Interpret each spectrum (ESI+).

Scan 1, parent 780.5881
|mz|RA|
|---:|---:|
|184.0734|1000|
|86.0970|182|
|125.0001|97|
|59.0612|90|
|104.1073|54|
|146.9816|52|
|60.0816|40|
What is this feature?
C45H83NO7P+; most likely C45H82NO7P as [M+H]+. No structure assigned. Likely class: Glycerophospholipids. (p = 0.94). Retention 505 s.
Assigned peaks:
- 125.0001 C2H6O4P+
- 104.1073 C5H14NO+
- 86.0970 C5H12N+
- 60.0816 C3H10N+

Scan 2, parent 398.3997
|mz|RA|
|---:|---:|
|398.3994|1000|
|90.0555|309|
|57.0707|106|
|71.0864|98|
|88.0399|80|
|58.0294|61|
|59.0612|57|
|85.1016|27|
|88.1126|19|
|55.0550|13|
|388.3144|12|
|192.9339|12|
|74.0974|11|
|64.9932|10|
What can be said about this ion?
C25H52NO2+; most likely C25H51NO2 as [M+H]+. No structure assigned. (p = 0.93). Retention 583 s.
Assigned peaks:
- 398.3994 precursor
- 90.0555 C3H8NO2+
- 88.1126 C5H14N+
- 88.0399 C3H6NO2+
- 85.1016 C6H13+
- 71.0864 C5H11+
- 58.0294 C2H4NO+
- 57.0707 C4H9+
- 55.0550 C4H7+

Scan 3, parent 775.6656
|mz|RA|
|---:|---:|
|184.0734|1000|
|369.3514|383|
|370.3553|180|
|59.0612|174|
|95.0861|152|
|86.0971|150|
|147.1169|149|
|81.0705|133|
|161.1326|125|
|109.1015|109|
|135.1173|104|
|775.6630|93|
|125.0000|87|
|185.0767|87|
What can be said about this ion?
SM 39:0;O2, C44H91N2O6P, [M+H]+; sphingomyelin by its class-specific fragments. Retention 653 s.
Assigned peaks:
- 775.6630 precursor
- 161.1326 C12H17+
- 147.1169 C11H15+
- 135.1173 C10H15+
- 125.0000 C2H6O4P+
- 109.1015 C8H13+
- 95.0861 C7H11+
- 86.0971 C5H12N+
- 81.0705 C6H9+
- 59.0612 C2H7N2+

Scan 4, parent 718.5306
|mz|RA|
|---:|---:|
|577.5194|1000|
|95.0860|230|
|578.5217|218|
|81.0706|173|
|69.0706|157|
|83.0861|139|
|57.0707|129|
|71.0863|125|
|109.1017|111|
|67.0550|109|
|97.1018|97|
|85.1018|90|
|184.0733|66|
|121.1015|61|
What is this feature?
Composition C39H77NO8P+; not identified further. Likely class: Glycerophospholipids. (p = 1.00). Retention 547 s.
Assigned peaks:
- 577.5194 C37H69O4+
- 121.1015 C9H13+
- 109.1017 C8H13+
- 97.1018 C7H13+
- 95.0860 C7H11+
- 85.1018 C6H13+
- 83.0861 C6H11+
- 81.0706 C6H9+
- 71.0863 C5H11+
- 69.0706 C5H9+
- 67.0550 C5H7+
- 57.0707 C4H9+

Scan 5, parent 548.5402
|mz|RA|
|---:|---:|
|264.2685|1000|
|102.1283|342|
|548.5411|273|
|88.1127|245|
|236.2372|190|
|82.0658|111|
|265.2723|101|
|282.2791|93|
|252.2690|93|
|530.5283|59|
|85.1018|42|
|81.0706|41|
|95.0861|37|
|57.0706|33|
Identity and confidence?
Composition C36H70NO2+; not identified further. Likely class: Sphingolipids. (p = 1.00). Retention 631 s.
Assigned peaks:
- 548.5411 precursor
- 530.5283 C36H68NO+ (H2O lost)
- 282.2791 C18H36NO+
- 264.2685 C18H34N+
- 252.2690 C17H34N+
- 236.2372 C16H30N+
- 102.1283 C6H16N+
- 88.1127 C5H14N+
- 85.1018 C6H13+
- 82.0658 C5H8N+
- 81.0706 C6H9+

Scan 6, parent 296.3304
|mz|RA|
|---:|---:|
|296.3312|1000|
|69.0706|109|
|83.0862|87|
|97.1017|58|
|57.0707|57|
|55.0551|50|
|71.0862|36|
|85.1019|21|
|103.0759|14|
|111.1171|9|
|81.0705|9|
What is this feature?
Composition C20H42N+; not identified further. (p = 1.00). Retention 495 s.
Assigned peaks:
- 296.3312 precursor
- 111.1171 C8H15+
- 97.1017 C7H13+
- 85.1019 C6H13+
- 83.0862 C6H11+
- 81.0705 C6H9+
- 71.0862 C5H11+
- 69.0706 C5H9+
- 57.0707 C4H9+
- 55.0551 C4H7+

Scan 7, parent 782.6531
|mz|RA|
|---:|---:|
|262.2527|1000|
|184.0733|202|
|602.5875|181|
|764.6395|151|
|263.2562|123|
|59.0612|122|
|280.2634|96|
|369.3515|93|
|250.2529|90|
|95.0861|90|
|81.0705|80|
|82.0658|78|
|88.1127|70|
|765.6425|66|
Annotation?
C46H88NO8+; most likely C46H87NO8 as [M+H]+. No structure assigned. Likely class: Sphingolipids. (p = 0.96). Retention 641 s.
Assigned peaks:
- 764.6395 C46H86NO7+ (H2O lost)
- 602.5875 C40H76NO2+
- 369.3515 C27H45+
- 280.2634 C18H34NO+
- 262.2527 C18H32N+
- 250.2529 C17H32N+
- 95.0861 C7H11+
- 88.1127 C5H14N+
- 82.0658 C5H8N+
- 81.0705 C6H9+

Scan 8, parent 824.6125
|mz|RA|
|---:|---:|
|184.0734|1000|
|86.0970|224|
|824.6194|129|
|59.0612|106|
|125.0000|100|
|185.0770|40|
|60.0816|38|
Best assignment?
C47H87NO8P+; most likely C47H86NO8P as [M+H]+. No structure assigned. Likely class: Glycerophospholipids. (p = 0.98). Retention 577 s.
Assigned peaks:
- 824.6194 precursor
- 125.0000 C2H6O4P+
- 86.0970 C5H12N+

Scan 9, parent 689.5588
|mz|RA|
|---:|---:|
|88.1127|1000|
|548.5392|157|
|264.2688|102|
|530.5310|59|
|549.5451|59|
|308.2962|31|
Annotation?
C38H78N2O6P+; most likely C38H77N2O6P as [M+H]+. No structure assigned. Likely class: Organic phosphoric acids and derivatives. (p = 0.96). Retention 530 s.
Assigned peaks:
- 548.5392 C36H70NO2+
- 530.5310 C36H68NO+
- 264.2688 C18H34N+
- 88.1127 C5H14N+

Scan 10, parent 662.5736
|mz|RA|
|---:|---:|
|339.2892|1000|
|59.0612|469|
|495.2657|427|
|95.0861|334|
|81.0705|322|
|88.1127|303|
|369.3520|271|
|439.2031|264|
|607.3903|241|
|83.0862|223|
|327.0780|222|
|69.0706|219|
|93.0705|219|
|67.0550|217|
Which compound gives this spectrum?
Composition C41H76NO5+; not identified further. Likely class: Glycerolipids. (p = 0.99). Retention 650 s.
Assigned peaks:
- 369.3520 C27H45+
- 339.2892 C21H39O3+
- 95.0861 C7H11+
- 93.0705 C7H9+
- 83.0862 C6H11+
- 81.0705 C6H9+
- 69.0706 C5H9+
- 67.0550 C5H7+

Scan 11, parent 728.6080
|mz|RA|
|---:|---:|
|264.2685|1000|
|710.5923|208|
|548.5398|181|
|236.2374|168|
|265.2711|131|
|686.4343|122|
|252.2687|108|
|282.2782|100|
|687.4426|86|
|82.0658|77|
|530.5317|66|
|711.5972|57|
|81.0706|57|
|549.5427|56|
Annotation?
C42H82NO8+; most likely C42H81NO8 as [M+H]+. No structure assigned. Likely class: Sphingolipids. (p = 0.99). Retention 550 s.
Assigned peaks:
- 710.5923 C42H80NO7+ (H2O lost)
- 548.5398 C36H70NO2+
- 530.5317 C36H68NO+
- 282.2782 C18H36NO+
- 264.2685 C18H34N+
- 252.2687 C17H34N+
- 236.2374 C16H30N+
- 82.0658 C5H8N+
- 81.0706 C6H9+

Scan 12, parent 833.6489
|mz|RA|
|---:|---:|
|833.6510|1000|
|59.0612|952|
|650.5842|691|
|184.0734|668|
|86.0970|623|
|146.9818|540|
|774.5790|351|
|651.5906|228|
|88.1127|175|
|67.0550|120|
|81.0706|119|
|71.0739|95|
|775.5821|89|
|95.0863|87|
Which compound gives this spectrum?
C47H91N2NaO6P+; most likely C47H91N2O6P as [M+Na]+. No structure assigned. Likely class: Sphingolipids. (p = 0.93). Retention 630 s.
Assigned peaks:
- 833.6510 precursor
- 774.5790 C44H82NNaO6P+ (C3H9N lost)
- 95.0863 C7H11+
- 88.1127 C5H14N+
- 86.0970 C5H12N+
- 81.0706 C6H9+
- 67.0550 C5H7+
- 59.0612 C2H7N2+

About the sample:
Species: Homo sapiens
Study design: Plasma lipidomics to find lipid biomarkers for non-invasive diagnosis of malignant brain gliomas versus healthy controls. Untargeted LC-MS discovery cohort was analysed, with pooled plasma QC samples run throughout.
Extract: chloroform/methanol (2:1)
Material: plasma
Study: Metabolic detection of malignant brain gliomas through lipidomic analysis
